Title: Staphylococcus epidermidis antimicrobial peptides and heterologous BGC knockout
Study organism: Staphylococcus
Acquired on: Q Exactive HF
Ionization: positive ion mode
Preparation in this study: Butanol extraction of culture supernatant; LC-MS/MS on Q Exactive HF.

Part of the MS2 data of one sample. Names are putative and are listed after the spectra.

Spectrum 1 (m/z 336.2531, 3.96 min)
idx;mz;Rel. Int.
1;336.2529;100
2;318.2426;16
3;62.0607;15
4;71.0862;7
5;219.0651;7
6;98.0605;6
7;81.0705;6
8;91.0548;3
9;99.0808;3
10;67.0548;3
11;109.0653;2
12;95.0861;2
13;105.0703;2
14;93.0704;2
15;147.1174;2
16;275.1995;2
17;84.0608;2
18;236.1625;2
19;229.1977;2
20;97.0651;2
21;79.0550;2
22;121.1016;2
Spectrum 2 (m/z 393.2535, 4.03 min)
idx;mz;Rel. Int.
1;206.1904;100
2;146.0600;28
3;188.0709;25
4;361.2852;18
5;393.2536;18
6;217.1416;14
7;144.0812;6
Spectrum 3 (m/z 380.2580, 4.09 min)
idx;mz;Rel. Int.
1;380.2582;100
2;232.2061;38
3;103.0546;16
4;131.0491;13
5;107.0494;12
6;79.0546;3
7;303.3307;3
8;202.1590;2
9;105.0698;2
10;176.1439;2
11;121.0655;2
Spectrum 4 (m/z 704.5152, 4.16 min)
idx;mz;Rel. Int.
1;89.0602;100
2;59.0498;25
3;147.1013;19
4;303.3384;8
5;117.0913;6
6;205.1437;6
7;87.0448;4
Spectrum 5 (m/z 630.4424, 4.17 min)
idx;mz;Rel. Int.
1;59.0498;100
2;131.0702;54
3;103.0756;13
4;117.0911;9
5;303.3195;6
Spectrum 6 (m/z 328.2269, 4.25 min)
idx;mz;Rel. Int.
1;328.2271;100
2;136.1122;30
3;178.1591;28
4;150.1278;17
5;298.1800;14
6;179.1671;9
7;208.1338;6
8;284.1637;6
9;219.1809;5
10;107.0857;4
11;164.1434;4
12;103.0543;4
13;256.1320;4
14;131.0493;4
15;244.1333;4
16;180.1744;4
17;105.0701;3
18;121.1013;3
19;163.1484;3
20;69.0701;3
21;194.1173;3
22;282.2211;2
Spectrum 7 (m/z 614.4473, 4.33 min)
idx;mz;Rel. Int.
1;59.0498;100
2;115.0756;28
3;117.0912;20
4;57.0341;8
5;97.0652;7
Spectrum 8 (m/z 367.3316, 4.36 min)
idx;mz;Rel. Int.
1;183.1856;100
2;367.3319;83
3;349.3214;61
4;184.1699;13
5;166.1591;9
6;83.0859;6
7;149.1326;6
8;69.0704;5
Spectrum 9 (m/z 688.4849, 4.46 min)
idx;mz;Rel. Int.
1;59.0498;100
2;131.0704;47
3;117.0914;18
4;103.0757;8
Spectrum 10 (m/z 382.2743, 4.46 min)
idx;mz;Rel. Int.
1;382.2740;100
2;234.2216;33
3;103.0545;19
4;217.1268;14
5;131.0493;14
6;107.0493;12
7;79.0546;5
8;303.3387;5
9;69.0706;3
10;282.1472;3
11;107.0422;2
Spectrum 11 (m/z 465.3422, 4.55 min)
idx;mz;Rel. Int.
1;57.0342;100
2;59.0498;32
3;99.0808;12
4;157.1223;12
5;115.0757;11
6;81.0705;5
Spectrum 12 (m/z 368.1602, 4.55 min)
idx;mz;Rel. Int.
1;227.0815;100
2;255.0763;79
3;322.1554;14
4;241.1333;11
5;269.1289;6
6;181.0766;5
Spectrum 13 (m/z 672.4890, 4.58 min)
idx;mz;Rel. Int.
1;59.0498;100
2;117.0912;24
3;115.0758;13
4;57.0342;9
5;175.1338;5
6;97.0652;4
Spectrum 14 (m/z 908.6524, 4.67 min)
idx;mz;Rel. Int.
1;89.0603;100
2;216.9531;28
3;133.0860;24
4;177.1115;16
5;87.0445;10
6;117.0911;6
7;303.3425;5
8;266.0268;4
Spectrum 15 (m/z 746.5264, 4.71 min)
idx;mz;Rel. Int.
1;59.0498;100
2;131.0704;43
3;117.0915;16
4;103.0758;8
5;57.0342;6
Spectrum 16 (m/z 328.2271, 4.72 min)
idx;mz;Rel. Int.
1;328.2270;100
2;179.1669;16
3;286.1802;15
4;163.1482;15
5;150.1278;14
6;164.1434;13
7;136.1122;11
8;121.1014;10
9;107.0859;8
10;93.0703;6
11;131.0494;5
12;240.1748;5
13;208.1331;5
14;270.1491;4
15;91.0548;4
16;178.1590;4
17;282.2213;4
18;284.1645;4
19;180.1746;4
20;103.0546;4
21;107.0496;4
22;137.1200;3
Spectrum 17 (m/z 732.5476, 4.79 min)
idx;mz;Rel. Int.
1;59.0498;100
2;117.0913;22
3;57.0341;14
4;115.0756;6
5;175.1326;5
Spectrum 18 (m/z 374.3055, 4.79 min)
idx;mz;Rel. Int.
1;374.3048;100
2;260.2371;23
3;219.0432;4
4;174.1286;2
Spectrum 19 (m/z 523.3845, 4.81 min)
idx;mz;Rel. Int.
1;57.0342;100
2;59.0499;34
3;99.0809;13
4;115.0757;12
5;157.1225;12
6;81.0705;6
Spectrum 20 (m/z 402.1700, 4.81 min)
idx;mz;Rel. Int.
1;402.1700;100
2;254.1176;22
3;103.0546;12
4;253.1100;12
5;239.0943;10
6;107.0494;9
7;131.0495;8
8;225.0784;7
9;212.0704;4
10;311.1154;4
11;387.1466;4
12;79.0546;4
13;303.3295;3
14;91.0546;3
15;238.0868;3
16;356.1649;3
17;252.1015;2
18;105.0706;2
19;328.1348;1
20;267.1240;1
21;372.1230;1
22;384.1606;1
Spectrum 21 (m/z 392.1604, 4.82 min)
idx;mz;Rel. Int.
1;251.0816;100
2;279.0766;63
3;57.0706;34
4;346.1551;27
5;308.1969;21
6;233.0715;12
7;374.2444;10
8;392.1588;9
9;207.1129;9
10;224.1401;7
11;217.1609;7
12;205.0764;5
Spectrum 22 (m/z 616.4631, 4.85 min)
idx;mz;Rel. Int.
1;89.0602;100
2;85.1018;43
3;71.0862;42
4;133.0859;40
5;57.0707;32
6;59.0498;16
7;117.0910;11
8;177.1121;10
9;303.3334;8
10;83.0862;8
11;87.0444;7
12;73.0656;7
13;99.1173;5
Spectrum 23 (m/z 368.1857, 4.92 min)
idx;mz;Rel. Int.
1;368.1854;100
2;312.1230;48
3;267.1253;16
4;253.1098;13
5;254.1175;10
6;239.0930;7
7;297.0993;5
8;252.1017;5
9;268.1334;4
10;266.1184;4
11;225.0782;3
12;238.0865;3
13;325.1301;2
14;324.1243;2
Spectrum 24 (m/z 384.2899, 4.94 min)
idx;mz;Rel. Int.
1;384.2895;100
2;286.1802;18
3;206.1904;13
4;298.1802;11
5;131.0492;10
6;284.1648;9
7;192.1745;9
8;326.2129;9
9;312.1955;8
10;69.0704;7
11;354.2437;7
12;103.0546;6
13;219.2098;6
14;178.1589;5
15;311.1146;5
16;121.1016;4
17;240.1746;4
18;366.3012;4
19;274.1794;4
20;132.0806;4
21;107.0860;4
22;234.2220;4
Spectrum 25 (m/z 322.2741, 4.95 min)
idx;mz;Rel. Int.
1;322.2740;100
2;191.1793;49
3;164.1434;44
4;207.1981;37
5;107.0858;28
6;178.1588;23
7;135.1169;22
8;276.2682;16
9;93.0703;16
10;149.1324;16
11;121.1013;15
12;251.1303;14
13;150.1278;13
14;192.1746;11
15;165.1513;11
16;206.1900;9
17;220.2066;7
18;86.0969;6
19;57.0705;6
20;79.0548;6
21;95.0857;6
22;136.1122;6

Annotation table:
1 (336.2531): Ion formula C20H34NO3+; adduct and structure open.
Assigned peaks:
  62.0607 C2H8NO+
  67.0548 C5H7+
  71.0862 C5H11+
  79.0550 C6H7+
  81.0705 C6H9+
  91.0548 C7H7+
  93.0704 C7H9+
  95.0861 C7H11+
  97.0651 C6H9O+
  98.0605 C5H8NO+
  99.0808 C6H11O+
  105.0703 C8H9+
  109.0653 C7H9O+
  121.1016 C9H13+
  147.1174 C11H15+
  318.2426 C20H32NO2+
  336.2529 C20H34NO3+ (precursor)
2 (393.2535): Ion formula C25H33N2O2+; adduct and structure open.
Assigned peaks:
  144.0812 C10H10N+
  146.0600 C9H8NO+
  188.0709 C11H10NO2+
  206.1904 C14H24N+
  393.2536 C25H33N2O2+ (precursor)
3 (380.2580): Ion formula C25H34NO2+; adduct and structure open.
Assigned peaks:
  79.0546 C6H7+
  103.0546 C8H7+
  105.0698 C8H9+
  107.0494 C7H7O+
  121.0655 C8H9O+
  131.0491 C9H7O+
  176.1439 C12H18N+
  202.1590 C14H20N+
  232.2061 C16H26N+
  380.2582 C25H34NO2+ (precursor)
4 (704.5152): C34H74NO13+; most likely C34H70O13 as [M+NH4]+. No structure assigned.
Assigned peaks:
  59.0498 C3H7O+
  87.0448 C4H7O2+
  89.0602 C4H9O2+
  117.0913 C6H13O2+
  147.1013 C7H15O3+
  205.1437 C10H21O4+
5 (630.4424): C30H64NO12+; most likely C30H60O12 as [M+NH4]+. No structure assigned.
Assigned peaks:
  59.0498 C3H7O+
  103.0756 C5H11O2+
  117.0911 C6H13O2+
  131.0702 C6H11O3+
Possible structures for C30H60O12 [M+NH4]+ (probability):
  CC(O)COC(C)COC(C)COC(C)COC(C)COC(C)COC(C)COC(C)COC(C)COC(C)C(=O)O (in silico) 11%
  CC(O)COC(C)COC(C)COC(C)COC(C)COC(C)COC(C)COC(C)COC(C)COCCC(=O)O 4%
  not listed 85%
6 (328.2269): C21H30NO2+; most likely C21H29NO2 as [M+H]+. No structure assigned.
Assigned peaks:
  69.0701 C5H9+
  103.0543 C8H7+
  105.0701 C8H9+
  107.0857 C8H11+
  121.1013 C9H13+
  131.0493 C9H7O+
  136.1122 C9H14N+
  150.1278 C10H16N+
  163.1484 C12H19+
  164.1434 C11H18N+
  178.1591 C12H20N+
  180.1744 C12H22N+
  194.1173 C11H16NO2+
  208.1338 C12H18NO2+
  244.1333 C15H18NO2+
  298.1800 C19H24NO2+
  328.2271 C21H30NO2+ (precursor)
7 (614.4473): C30H64NO11+; most likely C30H60O11 as [M+NH4]+. No structure assigned.
Assigned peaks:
  57.0341 C3H5O+
  59.0498 C3H7O+
  97.0652 C6H9O+
  115.0756 C6H11O2+
  117.0912 C6H13O2+
Possible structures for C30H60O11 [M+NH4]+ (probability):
  CC(O)COC(C)COC(C)COC(C)COC(C)COC(C)COC(C)COC(C)COC(C)COCC1CO1 (in silico) 16%
  CC(CO)OCC(C)OCC(C)OCC(C)OCC(C)OCC(C)OCC(C)OCC(C)OCC(C)OCC1CO1 (in silico) 6%
  not listed 78%
8 (367.3316): Ion formula C22H43N2O2+; adduct and structure open.
Assigned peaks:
  69.0704 C5H9+
  83.0859 C6H11+
  149.1326 C11H17+
  166.1591 C11H20N+
  183.1856 C11H23N2+
  184.1699 C11H22NO+
  349.3214 C22H41N2O+
  367.3319 C22H43N2O2+ (precursor)
9 (688.4849): C33H70NO13+; most likely C33H66O13 as [M+NH4]+. No structure assigned.
Assigned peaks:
  59.0498 C3H7O+
  103.0757 C5H11O2+
  117.0914 C6H13O2+
  131.0704 C6H11O3+
Possible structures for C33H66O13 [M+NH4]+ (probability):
  CC(O)COC(C)COC(C)COC(C)COC(C)COC(C)COC(C)COC(C)COC(C)COC(C)COC(C)C(=O)O (in silico) 10%
  CC(O)COC(C)COC(C)COC(C)COC(C)COC(C)COC(C)COC(C)COC(C)COC(C)COCCC(=O)O 8%
  not listed 82%
10 (382.2743): Ion formula C25H36NO2+; adduct and structure open.
Assigned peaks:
  69.0706 C5H9+
  79.0546 C6H7+
  103.0545 C8H7+
  107.0493 C7H7O+
  131.0493 C9H7O+
  234.2216 C16H28N+
  382.2740 C25H36NO2+ (precursor)
11 (465.3422): Ion formula C24H49O8+; adduct and structure open.
Assigned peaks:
  57.0342 C3H5O+
  59.0498 C3H7O+
  81.0705 C6H9+
  99.0808 C6H11O+
  115.0757 C6H11O2+
  157.1223 C9H17O2+
12 (368.1602): C20H22N3O4+; most likely C20H21N3O4 as [M+H]+. No structure assigned.
Assigned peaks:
  181.0766 C12H9N2+
  227.0815 C13H11N2O2+
  241.1333 C15H17N2O+
  255.0763 C14H11N2O3+
  269.1289 C16H17N2O2+
  322.1554 C19H20N3O2+
Possible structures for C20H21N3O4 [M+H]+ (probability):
  CC(=O)c1nc(C(=O)NC(CC(C)C)C(=O)O)cc2c1[nH]c1ccccc12 (in silico) 9%
  CCC(C)C(NC(=O)c1cc2c([nH]c3ccccc32)c(C(C)=O)n1)C(=O)O (in silico) 3%
  not listed 88%
13 (672.4890): C33H70NO12+; most likely C33H66O12 as [M+NH4]+. No structure assigned.
Assigned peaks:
  57.0342 C3H5O+
  59.0498 C3H7O+
  97.0652 C6H9O+
  115.0758 C6H11O2+
  117.0912 C6H13O2+
  175.1338 C9H19O3+
Possible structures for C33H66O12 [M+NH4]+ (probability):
  CC(O)COC(C)COC(C)COC(C)COC(C)COC(C)COC(C)COC(C)COC(C)COC(C)COCC1CO1 (in silico) 8%
  CC(CO)OCC(C)OCC(C)OCC(C)OCC(C)OCC(C)OCC(C)OCC(C)OCC(C)OCC(C)OCC1CO1 (in silico) 3%
  not listed 89%
14 (908.6524): C44H94NO17+; most likely C44H90O17 as [M+NH4]+. No structure assigned.
Assigned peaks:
  87.0445 C4H7O2+
  89.0603 C4H9O2+
  117.0911 C6H13O2+
  133.0860 C6H13O3+
Possible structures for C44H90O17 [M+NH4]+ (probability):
  CCCCCCCCCCCCOCCOCCOCCOCCOCCOCCOCCOCCOCCOCCOCCOCCOCCOCCOCCOCCO 30%
  not listed 70%
15 (746.5264): C36H76NO14+; most likely C36H72O14 as [M+NH4]+. No structure assigned.
Assigned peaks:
  57.0342 C3H5O+
  59.0498 C3H7O+
  103.0758 C5H11O2+
  117.0915 C6H13O2+
  131.0704 C6H11O3+
Possible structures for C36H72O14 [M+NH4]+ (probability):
  CC(O)COC(C)COC(C)COC(C)COC(C)COC(C)COC(C)COC(C)COC(C)COC(C)COC(C)COCCC(=O)O 16%
  not listed 84%
16 (328.2271): C21H30NO2+; most likely C21H29NO2 as [M+H]+. No structure assigned. Likely class: Carboxylic acids and derivatives.
Assigned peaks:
  91.0548 C7H7+
  93.0703 C7H9+
  103.0546 C8H7+
  107.0496 C7H7O+
  107.0859 C8H11+
  121.1014 C9H13+
  131.0494 C9H7O+
  136.1122 C9H14N+
  150.1278 C10H16N+
  163.1482 C12H19+
  164.1434 C11H18N+
  178.1590 C12H20N+
  180.1746 C12H22N+
  208.1331 C12H18NO2+
  240.1748 C17H22N+
  270.1491 C17H20NO2+
  284.1645 C18H22NO2+
  286.1802 C18H24NO2+
  328.2270 C21H30NO2+ (precursor)
17 (732.5476): C36H74O13, seen as [M+NH4]+; assigned to PPG (12), CC(O)COC(C)COC(C)COC(C)COC(C)COC(C)COC(C)COC(C)COC(C)COC(C)COC(C)COC(C)CO.
Assigned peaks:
  57.0341 C3H5O+
  59.0498 C3H7O+
  115.0756 C6H11O2+
  117.0913 C6H13O2+
  175.1326 C9H19O3+
Possible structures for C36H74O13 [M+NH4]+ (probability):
  PPG (12), CC(O)COC(C)COC(C)COC(C)COC(C)COC(C)COC(C)COC(C)COC(C)COC(C)COC(C)COC(C)CO 95%
  not listed 5%
18 (374.3055): Ion formula C24H40NO2+; adduct and structure open.
Assigned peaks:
  174.1286 C12H16N+
  260.2371 C18H30N+
  374.3048 C24H40NO2+ (precursor)
19 (523.3845): Ion formula C27H55O9+; adduct and structure open.
Assigned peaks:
  57.0342 C3H5O+
  59.0499 C3H7O+
  81.0705 C6H9+
  99.0809 C6H11O+
  115.0757 C6H11O2+
  157.1225 C9H17O2+
20 (402.1700): Ion formula C25H24NO4+; adduct and structure open.
Assigned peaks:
  79.0546 C6H7+
  91.0546 C7H7+
  103.0546 C8H7+
  105.0706 C8H9+
  107.0494 C7H7O+
  131.0495 C9H7O+
  212.0704 C13H10NO2+
  225.0784 C14H11NO2+•
  238.0868 C15H12NO2+
  239.0943 C15H13NO2+•
  253.1100 C16H15NO2+•
  254.1176 C16H16NO2+
  311.1154 C18H17NO4+•
  328.1348 C22H18NO2+
  356.1649 C24H22NO2+
  372.1230 C23H18NO4+
  384.1606 C25H22NO3+
  387.1466 C24H21NO4+•
  402.1700 C25H24NO4+ (precursor)
21 (392.1604): C22H22N3O4+; most likely C22H21N3O4 as [M+H]+. No structure assigned.
Assigned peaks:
  57.0706 C4H9+
  205.0764 C14H9N2+
  207.1129 C11H15N2O2+
  233.0715 C15H9N2O+
  251.0816 C15H11N2O2+
  279.0766 C16H11N2O3+
  346.1551 C21H20N3O2+
  392.1588 C22H22N3O4+ (precursor)
22 (616.4631): C30H66NO11+; most likely C30H62O11 as [M+NH4]+. No structure assigned.
Assigned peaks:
  57.0707 C4H9+
  59.0498 C3H7O+
  71.0862 C5H11+
  73.0656 C4H9O+
  83.0862 C6H11+
  85.1018 C6H13+
  87.0444 C4H7O2+
  89.0602 C4H9O2+
  99.1173 C7H15+
  117.0910 C6H13O2+
  133.0859 C6H13O3+
  177.1121 C8H17O4+
Possible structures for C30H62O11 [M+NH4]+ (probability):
  CCCCCCCCCCOCCOCCOCCOCCOCCOCCOCCOCCOCCOCCO 46%
  not listed 54%
23 (368.1857): Ion formula C22H26NO4+; adduct and structure open.
Assigned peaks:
  238.0865 C15H12NO2+
  252.1017 C16H14NO2+
  253.1098 C16H15NO2+•
  254.1175 C16H16NO2+
  266.1184 C17H16NO2+
  267.1253 C17H17NO2+•
  268.1334 C17H18NO2+
  312.1230 C18H18NO4+
  324.1243 C19H18NO4+
  368.1854 C22H26NO4+ (precursor)
Possible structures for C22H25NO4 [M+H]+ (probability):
  CC1(C)CCN2CCC(C)(C)c3c2c1cc1cc(C=CC(=O)O)c(=O)oc31 27%
  not listed 73%
24 (384.2899): Ion formula C25H38NO2+; adduct and structure open.
Assigned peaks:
  69.0704 C5H9+
  103.0546 C8H7+
  107.0860 C8H11+
  121.1016 C9H13+
  131.0492 C9H7O+
  132.0806 C9H10N+
  178.1589 C12H20N+
  192.1745 C13H22N+
  206.1904 C14H24N+
  234.2220 C16H28N+
  240.1746 C17H22N+
  284.1648 C18H22NO2+
  286.1802 C18H24NO2+
  298.1802 C19H24NO2+
  326.2129 C21H28NO2+
  354.2437 C23H32NO2+
  384.2895 C25H38NO2+ (precursor)
25 (322.2741): C20H36NO2+; most likely C20H35NO2 as [M+H]+. No structure assigned.
Assigned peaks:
  57.0705 C4H9+
  79.0548 C6H7+
  86.0969 C5H12N+
  93.0703 C7H9+
  95.0857 C7H11+
  107.0858 C8H11+
  121.1013 C9H13+
  135.1169 C10H15+
  136.1122 C9H14N+
  149.1324 C11H17+
  150.1278 C10H16N+
  164.1434 C11H18N+
  178.1588 C12H20N+
  191.1793 C14H23+
  192.1746 C13H22N+
  206.1900 C14H24N+
  220.2066 C15H26N+
  322.2740 C20H36NO2+ (precursor)
